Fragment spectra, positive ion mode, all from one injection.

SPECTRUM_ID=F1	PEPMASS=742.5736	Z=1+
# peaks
  184.074;100 [C5H15NO4P+]
  601.521;6 [C39H69O4+ loss of C3H12NO3P]
  742.575;58 [C42H81NO7P+ (precursor)]
$$$$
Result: Lipid: PC O-34:3 (C42H80NO7P, [M+H]+). Retention time: 1.0 min.

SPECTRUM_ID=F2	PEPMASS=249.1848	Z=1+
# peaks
  55.055;94 [C4H7+ loss of C12H18O2]
  69.069;46 [C5H9+ loss of C11H16O2]
  81.071;28 [C6H9+ loss of C10H16O2]
  83.050;27 [C5H7O+ loss of C11H18O]
  83.086;34 [C6H11+ loss of C10H14O2]
  91.052;17
  93.068;69
  95.085;84 [C7H11+ loss of C9H14O2]
  101.060;57 [C5H9O2+ loss of C11H16]
  105.070;13 [C8H9+ loss of C8H16O2]
  107.084;100 [C8H11+ loss of C8H14O2]
  117.068;19
  119.083;95
  121.101;40 [C9H13+ loss of C7H12O2]
  123.079;63 [C8H11O+ loss of C8H14O]
  125.095;73 [C8H13O+ loss of C8H12O]
  133.101;24 [C10H13+ loss of C6H12O2]
  135.078;57
  147.079;25
  149.130;22
  151.109;15
  177.127;43 [C12H17O+ loss of C4H8O]
  189.163;31 [C14H21+ loss of C2H4O2]
  193.120;22
  194.043;21
  213.164;37 [C16H21+ loss of 2 H2O]
  231.137;30
  231.177;25
$$$$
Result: The ion is C16H25O2+. Retention time: 1.4 min.

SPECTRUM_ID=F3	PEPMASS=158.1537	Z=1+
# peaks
  41.039;44 [C3H5+ loss of C6H15NO]
  46.029;65 [CH4NO+ loss of C8H16]
  57.070;100 [C4H9+ loss of C5H11NO]
  58.066;36 [C3H8N+ loss of C6H12O]
  83.086;42 [C6H11+ loss of C3H9NO]
  98.096;27 [C6H12N+ loss of C3H8O]
  102.088;26
  112.110;25
$$$$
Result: C9H20NO+; most likely C9H19NO as [M+H]+. No structure assigned. Retention time: 1.2 min.

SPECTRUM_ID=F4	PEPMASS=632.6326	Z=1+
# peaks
  59.061;17
  73.065;6 [C4H9O+]
  165.091;27 [C10H13O2+]
  166.091;5
  204.103;11
  205.122;7
  220.184;3
  223.065;3
  250.254;3
  252.267;7 [C17H34N+]
  262.259;3
  263.254;4
  264.268;100 [C18H34N+]
  265.271;17
  266.282;3
  278.285;5 [C19H36N+]
  282.278;16 [C18H36NO+]
  283.279;5
  368.387;3
  603.623;3
  614.620;14 [C42H80NO+ loss of H2O]
  615.624;5
  632.631;62 [C42H82NO2+ (precursor)]
$$$$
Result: Fragments are those of a ceramide. Mass fits Cer 18:1;O2/24:0, C42H83NO3, as [M+H-H2O]+. Retention time: 1.0 min.

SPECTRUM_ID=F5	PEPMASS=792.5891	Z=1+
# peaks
  184.073;100 [C5H15NO4P+]
  185.077;5
  651.534;8
  652.539;4
  792.588;72 [C46H83NO7P+ (precursor)]
$$$$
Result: Level 3: PC O-38:6 | C46H82NO7P | [M+H]+. Retention time: 1.0 min.

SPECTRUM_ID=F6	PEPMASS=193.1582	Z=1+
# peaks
  67.055;69 [C5H7+ loss of C8H14O]
  71.048;60 [C4H7O+ loss of C9H14]
  85.067;36
  91.054;75 [C7H7+ loss of C6H14O]
  91.089;4
  93.067;14
  95.085;44 [C7H11+ loss of C6H10O]
  105.066;16
  107.085;100 [C8H11+ loss of C5H10O]
  119.083;26
  123.081;8 [C8H11O+ loss of C5H10]
  129.068;4
  134.069;32
  134.099;30
  135.102;30
  148.112;32
  149.129;10
  165.040;19
  166.080;16
  173.055;10
  175.142;8
$$$$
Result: The ion is C13H21O+. Retention time: 1.5 min.
Possible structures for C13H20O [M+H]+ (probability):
14% CC1(C)CCCC2=C1CC(C=O)CC2
11% 3-Carene, 10-(acetylmethyl)-, CC(=O)CCC1=CCC2C(C1)C2(C)C
9% 4-(6,6-dimethyl-2-bicyclo[3.1.1]hept-2-enyl)butanal, CC1(C)C2CC=C(CCCC=O)C1C2
66% none of these

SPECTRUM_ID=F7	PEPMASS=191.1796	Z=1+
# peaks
  41.039;39 [C3H5+ loss of C11H18]
  43.054;29 [C3H7+ loss of C11H16]
  55.054;85 [C4H7+ loss of C10H16]
  56.059;10
  57.032;10
  57.070;23 [C4H9+ loss of C10H14]
  69.070;28 [C5H9+ loss of C9H14]
  77.040;12 [C6H5+ loss of C8H18]
  79.055;23 [C6H7+ loss of C8H16]
  83.049;14
  83.085;22 [C6H11+ loss of C8H12]
  91.055;79 [C7H7+ loss of C7H16]
  92.065;12
  93.069;95 [C7H9+ loss of C7H14]
  95.085;13 [C7H11+ loss of C7H12]
  105.068;29
  107.084;100 [C8H11+ loss of C6H12]
  117.071;26
  119.088;65
  120.091;17
  121.102;37 [C9H13+ loss of C5H10]
  131.084;12
  133.101;17 [C10H13+ loss of C4H10]
  134.106;13
  135.115;54
  148.083;9
  149.131;23
  163.137;15
$$$$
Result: The ion is C14H23+. Retention time: 1.0 min.

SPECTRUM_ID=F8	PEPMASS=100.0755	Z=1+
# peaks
  41.039;23 [C3H5+ loss of C2H5NO]
  42.033;8 [C2H4N+ loss of C3H6O]
  43.018;21 [C2H3O+ loss of C3H7N]
  44.013;18 [CH2NO+ loss of C4H8]
  44.020;11
  44.050;83 [C2H6N+ loss of C3H4O]
  53.038;11 [C4H5+ loss of CH5NO]
  55.055;100 [C4H7+ loss of CH3NO]
  55.934;11
  56.050;22 [C3H6N+ loss of C2H4O]
  57.056;8
  58.029;28 [C2H4NO+ loss of C3H6]
  72.081;26 [C4H10N+ loss of CO]
  83.087;26
  100.076;42 [C5H10NO+ (precursor)]
$$$$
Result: C5H10NO+; most likely C5H9NO as [M+H]+. No structure assigned. Retention time: 2.0 min.

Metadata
Species: Homo sapiens
Acquired on: 6545 Q-TOF LC/MS
Run details: dose: 2 uL injection
Title: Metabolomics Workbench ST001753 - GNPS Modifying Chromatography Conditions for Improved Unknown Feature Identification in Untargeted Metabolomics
